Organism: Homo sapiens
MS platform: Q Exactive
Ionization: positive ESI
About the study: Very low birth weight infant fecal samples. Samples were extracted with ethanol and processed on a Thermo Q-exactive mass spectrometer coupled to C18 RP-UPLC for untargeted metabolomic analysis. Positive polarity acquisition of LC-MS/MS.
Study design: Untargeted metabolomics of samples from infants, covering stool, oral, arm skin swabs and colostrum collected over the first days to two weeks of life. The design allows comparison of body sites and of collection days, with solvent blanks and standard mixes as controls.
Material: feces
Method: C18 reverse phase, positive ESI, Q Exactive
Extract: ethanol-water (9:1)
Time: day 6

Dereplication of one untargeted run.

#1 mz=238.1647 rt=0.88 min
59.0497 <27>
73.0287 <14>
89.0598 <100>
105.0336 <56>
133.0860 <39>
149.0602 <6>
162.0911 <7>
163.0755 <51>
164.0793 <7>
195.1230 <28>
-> Ion formula C10H24NO5+; adduct and structure open. Estimated probability 1.00.
Possible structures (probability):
- 15-Crown-5, C1COCCOCCOCCOCCO1 as [M+NH4]+, p=24%
- 2-[2-[2-[2-(2-aminoethoxy)ethoxy]ethoxy]ethoxy]ethanol, NCCOCCOCCOCCOCCO as [M+H]+, p=15%
- 2-[2-[2-(2-ethenoxyethoxy)ethoxy]ethoxy]ethanol, C=COCCOCCOCCOCCO as [M+NH4]+, p=13%
- 2-methyl-1,3,6,9,12-pentaoxacyclotetradecane, CC1OCCOCCOCCOCCO1 as [M+NH4]+, p=6%
- other, p=42%

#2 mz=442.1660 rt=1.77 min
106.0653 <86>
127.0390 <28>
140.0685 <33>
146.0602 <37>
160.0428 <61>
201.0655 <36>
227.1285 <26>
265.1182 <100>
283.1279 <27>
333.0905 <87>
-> Ion C19H28N3O7S+, likely [M+H]+ of C19H27N3O7S; structure open. Class: Carboxylic acids and derivatives. Estimated probability 0.95.
Possible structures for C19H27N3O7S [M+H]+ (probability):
- CC1(C)SC(C(NC(=O)C(N)c2ccccc2)C(=O)OCC(O)CO)NC1C(=O)O (in silico), p=17%
- CC1(C)SC(C(NC(=O)C(N)c2ccccc2)C(=O)O)NC1C(=O)OCC(O)CO (in silico), p=3%
- other, p=80%

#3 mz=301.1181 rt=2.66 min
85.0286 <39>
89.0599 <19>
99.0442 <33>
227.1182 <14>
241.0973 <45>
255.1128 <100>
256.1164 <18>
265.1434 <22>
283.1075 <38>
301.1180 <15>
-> Ion C16H17N2O4+, likely [M+H]+ of C16H16N2O4; structure open. Estimated probability 0.93.

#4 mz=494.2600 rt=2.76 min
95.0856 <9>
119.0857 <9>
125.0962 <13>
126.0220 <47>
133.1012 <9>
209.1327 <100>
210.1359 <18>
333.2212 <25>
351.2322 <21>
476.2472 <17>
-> Ion formula C26H40NO6S+; adduct and structure open. Class: Steroids and steroid derivatives. Estimated probability 0.97.
Possible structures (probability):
- CC(CCC(=O)NCCS(=O)(=O)O)C1CCC2C3C(O)CC4=CC(=O)CCC4(C)C3CC(O)C12C as [M+H-H2O]+ (in silico), p=12%
- CC(CCC(=O)NCCS(=O)(=O)O)C1CCC2C3C=CC4=CC(=O)CCC4(C)C3CC(O)C12C as [M+H]+ (in silico), p=9%
- other, p=79%

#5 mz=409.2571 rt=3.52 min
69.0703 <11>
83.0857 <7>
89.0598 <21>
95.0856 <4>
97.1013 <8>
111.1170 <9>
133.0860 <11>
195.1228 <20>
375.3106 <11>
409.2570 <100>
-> Ion C21H38NaO6+, likely [M+Na]+ of C21H38O6; structure open. Another ion of the same compound would help confirm this. Estimated probability 0.91.

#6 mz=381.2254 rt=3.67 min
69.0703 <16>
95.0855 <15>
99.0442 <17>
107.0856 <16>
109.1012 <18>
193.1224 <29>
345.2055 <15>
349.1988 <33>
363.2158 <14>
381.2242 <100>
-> Ion formula C19H34NaO6+; adduct and structure open. Another ion of the same compound would help confirm this. Estimated probability 0.90.

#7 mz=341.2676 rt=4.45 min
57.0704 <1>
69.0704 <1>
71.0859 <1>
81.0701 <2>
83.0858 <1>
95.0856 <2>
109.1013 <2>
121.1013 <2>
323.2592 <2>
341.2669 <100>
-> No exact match. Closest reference: MG 16:1 ([M+H-H2O]+ 311.2581), shifted by +30.0106 (+CH2O). (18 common, 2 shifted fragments) That gives C20H37O4+. The link is tentative.

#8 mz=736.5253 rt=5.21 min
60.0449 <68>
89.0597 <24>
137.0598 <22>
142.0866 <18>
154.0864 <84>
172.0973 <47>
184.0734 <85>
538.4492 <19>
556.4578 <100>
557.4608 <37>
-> Lipid: PC O-34:6 (C42H74NO7P, [M+H]+).

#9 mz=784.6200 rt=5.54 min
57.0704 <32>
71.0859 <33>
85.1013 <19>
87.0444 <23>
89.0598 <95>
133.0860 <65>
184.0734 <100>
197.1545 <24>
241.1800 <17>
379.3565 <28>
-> Precursor ion composition C45H87NO7P+; no structure assigned.

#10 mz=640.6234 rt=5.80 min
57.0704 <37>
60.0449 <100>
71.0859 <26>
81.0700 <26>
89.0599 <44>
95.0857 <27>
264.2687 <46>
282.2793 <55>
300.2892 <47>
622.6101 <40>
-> Ion C40H82NO4+, likely [M+H]+ of C40H81NO4; structure open. Estimated probability 0.97.
